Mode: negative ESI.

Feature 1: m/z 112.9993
strong (>30%): 41.999 [CNO- loss of C2HNO2] 44.998 [CHO2- loss of C2N2O] 68.996 85.029 112.999 [C3HN2O3- precursor]
medium (5-30%): 57.035 69.035
weak (<5%): 41.003 55.019 60.971 71.014 84.022 85.004 96.009 110.977
Interpretation: Ion C3HN2O3-, likely [M-H]- of C3H2N2O3; structure open. (p = 0.97). Retention 8 s. Collision energy 30.
Candidates for C3H2N2O3 [M-H]-, with the chance of each: Parabanic acid, O=C1NC(=O)C(=O)N1 (0.35); pyrazolidine-3,4,5-trione, O=C1NNC(=O)C1=O (0.08); other (0.57)

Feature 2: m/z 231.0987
strong (>30%): 115.004 [C4H3O4-] 115.088 [C5H11N2O-] 116.072 [C5H10NO2-] 187.109 [C8H15N2O3- loss of CO2] 231.099 [C9H15N2O5- precursor]
medium (5-30%): 71.014 [C3H3O2-] 87.009 [C3H3O3-] 88.040 [C3H6NO2-] 128.036 [C5H6NO3-] 143.119 [C7H15N2O- loss of C2O4] 169.098 [C8H13N2O2- loss of CH2O3] 213.088 [C9H13N2O4- loss of H2O]
weak (<5%): 98.025 114.019 127.051 131.083 133.014 144.030 146.046 [C5H8NO4- loss of C4H7NO] 195.077
Interpretation: Composition C9H15N2O5-; not identified further. Class: Carboxylic acids and derivatives. (p = 1.00). Retention 43 s. Collision energy 30.

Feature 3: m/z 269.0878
strong (>30%): 89.024 [C3H5O3-]
weak (<5%): 59.014
Interpretation: Composition C9H17O9-; not identified further. (p = 0.99). Retention 55 s. Collision energy 30.

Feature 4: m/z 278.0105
strong (>30%): 96.970 [H2O4P-]
medium (5-30%): 78.959 [O3P-]
weak (<5%): 180.034
Interpretation: Ion C5H13NO8PS-, likely [M-H]- of C5H14NO8PS; structure open. (p = 0.96). Retention 40 s. Collision energy 30.
Candidates for C5H14NO8PS [M-H]-, with the chance of each: CS(=O)(=O)NCC(O)C(O)COP(=O)(O)O (in silico) (0.08); O=P(O)(O)OCC(O)CNCCS(=O)(=O)O (in silico) (0.06); other (0.86)

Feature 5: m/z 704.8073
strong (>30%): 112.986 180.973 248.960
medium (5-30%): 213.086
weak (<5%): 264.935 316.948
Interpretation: Unassigned. Retention 35 s. Collision energy 30.

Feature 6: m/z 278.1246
strong (>30%): 116.072 [C5H10NO2-]
medium (5-30%): 96.970 101.024 [C4H5O3-]
weak (<5%): 114.056 158.046 158.082 188.093
Interpretation: Composition C11H20NO7-; not identified further. (p = 1.00). Retention 42 s. Collision energy 30.

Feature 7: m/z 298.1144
strong (>30%): 118.051 [C4H8NO3-]
medium (5-30%): 74.025 [C2H4NO2-] 96.970
Interpretation: Composition C10H20NO9-; not identified further. (p = 0.99). Retention 37 s. Collision energy 30.

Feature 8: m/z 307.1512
strong (>30%): 145.098 [C6H13N2O2-]
medium (5-30%): 101.024 [C4H5O3-] 217.119 [C9H17N2O4- loss of C3H6O3]
weak (<5%): 187.109
Interpretation: Composition C12H23N2O7-; not identified further. Class: Carboxylic acids and derivatives. (p = 1.00). Retention 32 s. Collision energy 30.

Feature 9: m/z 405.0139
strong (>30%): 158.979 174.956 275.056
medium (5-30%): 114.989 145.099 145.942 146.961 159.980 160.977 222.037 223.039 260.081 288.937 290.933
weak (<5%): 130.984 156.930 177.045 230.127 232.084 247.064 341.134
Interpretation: No confident match or formula. Retention 33 s. Collision energy 30.

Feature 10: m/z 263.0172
strong (>30%): 165.040 [C5H9O6- loss of H3PO4]
medium (5-30%): 75.009 [C2H3O3-]
weak (<5%): 96.960 96.970 147.030
Interpretation: Best formula C5H13O10P as [M-H]-; not identified further. Retention 39 s. Collision energy 30.

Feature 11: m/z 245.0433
strong (>30%): 152.996 [C3H6O5P- loss of C3H8O3] 171.007 [C3H8O6P- loss of C3H6O2] 245.043 [C6H14O8P- precursor]
medium (5-30%): 78.959 [O3P-] 87.009 [C3H3O3-] 96.970 [H2O4P-] 104.035
weak (<5%): 101.025 119.035 131.082 147.049 202.084 213.016 226.852
Interpretation: Composition C6H14O8P-; not identified further. (p = 1.00). Retention 41 s. Collision energy 30.

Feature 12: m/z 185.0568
strong (>30%): 113.036 [C4H5N2O2- loss of C3H4O2] 125.036 [C5H5N2O2- loss of C2H4O2] 141.067 [C6H9N2O2- loss of CO2] 185.057 [C7H9N2O4- precursor]
medium (5-30%): 59.014 [C2H3O2-] 71.014 [C3H3O2-] 78.959 83.025 [C3H3N2O-] 96.970 98.061 [C5H8NO- loss of C2HNO3] 110.985 112.028 167.046 [C7H7N2O3- loss of H2O]
weak (<5%): 41.998 73.041 88.040 97.041 111.057 113.072 [C5H9N2O- loss of C2O3] 114.056 123.056 141.103
Interpretation: Composition C7H9N2O4-; not identified further. Class: Carboxylic acids and derivatives. (p = 1.00). Retention 43 s. Collision energy 30.

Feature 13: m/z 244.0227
strong (>30%): 146.046 [C5H8NO4- loss of H3PO4]
medium (5-30%): 96.970 [H2O4P-] 102.056 [C4H8NO2-] 128.035 [C5H6NO3-]
weak (<5%): 78.959 152.996
Interpretation: Ion formula probably C5H11NO8P-. Class: Carboxylic acids and derivatives. (p = 0.72). Retention 38 s. Collision energy 30.

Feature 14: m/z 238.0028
strong (>30%): 80.965 [HO3S-] 87.009 [C3H3O3-] 156.030 [C6H6NO4- loss of H2O3S] 194.013 [C5H8NO5S- loss of CO2] 238.003 [C6H8NO7S- precursor]
medium (5-30%): 78.959 84.046 [C4H6NO-] 96.960 [HO4S-] 112.041 [C5H6NO2-] 121.992 [C2H4NO3S-] 124.007 [C2H6NO3S-]
weak (<5%): 86.024 86.909 113.135 163.889 172.056
Interpretation: Ion C6H8NO7S-, likely [M-H]- of C6H9NO7S; structure open. (p = 0.99). Retention 54 s. Collision energy 30.
Candidates for C6H9NO7S [M-H]-, with the chance of each: CC(=O)C(=O)NC(CS(=O)(=O)O)C(=O)O (in silico) (0.13); CC(NC(=O)C1OC1C(=O)O)S(=O)(=O)O (in silico) (0.05); 2-(aminomethyl)-4,7-dioxo-1,3-dioxepane-2-sulfonic acid, NCC1(S(=O)(=O)O)OC(=O)CCC(=O)O1 (0.03); other (0.79)

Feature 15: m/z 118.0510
strong (>30%): 59.014 [C2H3O2- loss of C2H5NO] 74.025 [C2H4NO2- loss of C2H4O] 118.051 [C4H8NO3- precursor]
medium (5-30%): 71.014 [C3H3O2- loss of CH5NO]
weak (<5%): 89.024
Interpretation: Composition C4H8NO3-; not identified further. Class: Carboxylic acids and derivatives. (p = 1.00). Retention 37 s. Collision energy 30.

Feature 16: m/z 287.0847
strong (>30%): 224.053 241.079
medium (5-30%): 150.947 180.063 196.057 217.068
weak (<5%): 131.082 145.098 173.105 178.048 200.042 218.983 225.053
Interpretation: Unknown. Retention 33 s. Collision energy 30.

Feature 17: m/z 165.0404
strong (>30%): 75.009 [C2H3O3- loss of C3H6O3] 165.040 [C5H9O6- precursor]
medium (5-30%): 59.014 [C2H3O2-] 99.009 [C4H3O3- loss of CH6O3] 129.019 [C5H5O4- loss of 2 H2O] 147.030 [C5H7O5- loss of H2O]
weak (<5%): 57.035 [C3H5O-] 71.014 85.029 [C4H5O2- loss of CH4O4] 87.009 [C3H3O3- loss of C2H6O3] 89.024 [C3H5O3- loss of C2H4O3] 101.024
Interpretation: Composition C5H9O6-; not identified further. Class: Organooxygen compounds. (p = 1.00). Retention 38 s. Collision energy 30.

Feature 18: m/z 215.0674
strong (>30%): 141.067 [C6H9N2O2- loss of C2H2O3] 185.057 [C7H9N2O4- loss of CH2O]
medium (5-30%): 71.014 [C3H3O2-] 88.040 [C3H6NO2-] 113.036 [C4H5N2O2-] 125.036 [C5H5N2O2- loss of C3H6O3] 127.051 [C5H7N2O2- loss of C3H4O3] 128.035 [C5H6NO3- loss of C3H5NO2] 153.067 [C7H9N2O2- loss of CH2O3] 171.041 [C6H7N2O4- loss of C2H4O] 171.077 [C7H11N2O3- loss of CO2] 197.058 [C8H9N2O4- loss of H2O] 215.067 [C8H11N2O5- precursor]
weak (<5%): 74.025 78.959 89.024 96.970 98.061 114.056 [C5H8NO2-] 167.046 173.092 173.108
Interpretation: Ion C8H11N2O5-, likely [M-H]- of C8H12N2O5; structure open. Class: Carboxylic acids and derivatives. (p = 0.99). Retention 43 s. Collision energy 30.
Candidates for C8H12N2O5 [M-H]-, with the chance of each: O=C1CCC(C(=O)NC(CO)C(=O)O)N1 (0.22); 3-[5-(hydroxymethyl)-3,6-dioxopiperazin-2-yl]propanoic acid, O=C(O)CCC1NC(=O)C(CO)NC1=O (in silico) (0.08); other (0.70)

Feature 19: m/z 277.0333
strong (>30%): 96.970 [H2O4P-]
medium (5-30%): 78.959 [O3P-]
Interpretation: Composition C6H14O10P-; not identified further. Class: Organic phosphoric acids and derivatives. (p = 0.96). Retention 54 s. Collision energy 30.
Candidates, with the chance of each: Xylitol 5-phosphate, O=P(O)(O)OCC(O)C(O)C(O)CO as [M+HCOO]- (0.30); O=P(O)(O)OC(O)C(O)C(O)C(O)C(O)CO as [M-H]- (0.11); other (0.59)

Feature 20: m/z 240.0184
strong (>30%): 80.965 [HO3S-] 89.024 [C3H5O3-] 114.056 [C5H8NO2-] 121.992 [C2H4NO3S-] 158.046 [C6H8NO4- loss of H2O3S] 240.018 [C6H10NO7S- precursor]
medium (5-30%): 149.987 [C3H4NO4S- loss of C3H6O3] 167.997 [C3H6NO5S- loss of C3H4O2]
weak (<5%): 71.014 86.025 [C3H4NO2-] 96.960 124.007 150.971 196.029 [C5H10NO5S- loss of CO2]
Interpretation: Ion C6H10NO7S-, likely [M-H]- of C6H11NO7S; structure open. Class: Carboxylic acids and derivatives. (p = 0.99). Retention 48 s. Collision energy 30.
Candidates for C6H11NO7S [M-H]-, with the chance of each: CC(O)C(=O)NC(CS(=O)(=O)O)C(=O)O (in silico) (0.14); CC(OC(=O)C(N)CS(=O)(=O)O)C(=O)O (in silico) (0.07); other (0.79)

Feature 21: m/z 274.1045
strong (>30%): 127.051 [C5H7N2O2-] 128.035 [C5H6NO3-] 145.062 [C5H9N2O3-] 167.046 [C7H7N2O3-] 274.104 [C10H16N3O6- precursor]
medium (5-30%): 74.025 [C2H4NO2-] 84.046 [C4H6NO-] 88.040 [C3H6NO2-] 96.970 101.072 [C4H9N2O-] 102.056 [C4H8NO2-] 144.078 [C5H10N3O2-] 146.046 [C5H8NO4-] 181.062 [C8H9N2O3- loss of C2H7NO3] 186.125 [C8H16N3O2- loss of C2O4] 212.104 [C9H14N3O3- loss of CH2O3] 230.115 [C9H16N3O4- loss of CO2] 256.094 [C10H14N3O5- loss of H2O]
weak (<5%): 141.067 154.928 155.083 199.073
Interpretation: Ion C10H16N3O6-, likely [M-H]- of C10H17N3O6; structure open. (p = 1.00). Retention 42 s. Collision energy 30.
Candidates for C10H17N3O6 [M-H]-, with the chance of each: Ala-Gly-Glu, CC(N)C(=O)NCC(=O)NC(CCC(=O)O)C(=O)O (0.18); Gly-Ala-Glu, CC(NC(=O)CN)C(=O)NC(CCC(=O)O)C(=O)O (0.04); other (0.78)

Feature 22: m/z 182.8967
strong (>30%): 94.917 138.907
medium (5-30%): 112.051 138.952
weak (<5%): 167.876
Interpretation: Unknown. Retention 10 s. Collision energy 30.

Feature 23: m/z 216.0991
strong (>30%): 88.040 [C3H6NO2-] 96.960 127.051 [C5H7N2O2- loss of C3H7NO2] 216.099 [C8H14N3O4- precursor]
medium (5-30%): 78.959 96.969 101.072 [C4H9N2O-] 115.088 [C5H11N2O-] 128.035 [C5H6NO3- loss of C3H8N2O] 172.109 [C7H14N3O2- loss of CO2] 186.060
weak (<5%): 73.041 74.025 87.057 142.070 144.078 154.070 155.083 173.093 [C7H13N2O3- loss of HNCO] 198.917 199.072
Interpretation: Ion C8H14N3O4-, likely [M-H]- of C8H15N3O4; structure open. (p = 1.00). Retention 43 s. Collision energy 30.

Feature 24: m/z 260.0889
strong (>30%): 225.052 [C9H9N2O5- loss of H2O + NH3]
medium (5-30%): 74.025 [C2H4NO2-] 83.025 [C3H3N2O-] 88.040 [C3H6NO2-] 104.035 [C3H6NO3-] 127.051 [C5H7N2O2-] 155.083 [C7H11N2O2-] 186.125 198.125 216.098 [C8H14N3O4- loss of CO2] 230.114 242.078 [C9H12N3O5- loss of H2O]
weak (<5%): 73.041 96.009 96.045 114.020 115.051 129.103 141.103 145.062 [C5H9N2O3-] 173.093 181.063
Interpretation: Ion C9H14N3O6-, likely [M-H]- of C9H15N3O6; structure open. (p = 1.00). Retention 43 s. Collision energy 30.

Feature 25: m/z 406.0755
strong (>30%): 146.046 [C5H8NO4-] 218.067 [C8H12NO6-]
medium (5-30%): 96.960 128.035 [C5H6NO3-] 200.056 [C8H10NO5-] 290.089 308.099 [C11H18NO9- loss of H3PO4]
weak (<5%): 101.024 [C4H5O3-] 188.056
Interpretation: Level 4: C11H22NO13P | [M-H]-. Retention 38 s. Collision energy 30.

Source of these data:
Species: Lacticaseibacillus casei
Instrument: Thermo Orbitrap Exploris 120
Treatment: hydrogen peroxide oxidative stress
Genotype: wild type
Time: 2 hours
Medium: MRS
Dose: 1.5 mM
Method: negative ion mode, reversed phase
Material: bacterial cells
Study: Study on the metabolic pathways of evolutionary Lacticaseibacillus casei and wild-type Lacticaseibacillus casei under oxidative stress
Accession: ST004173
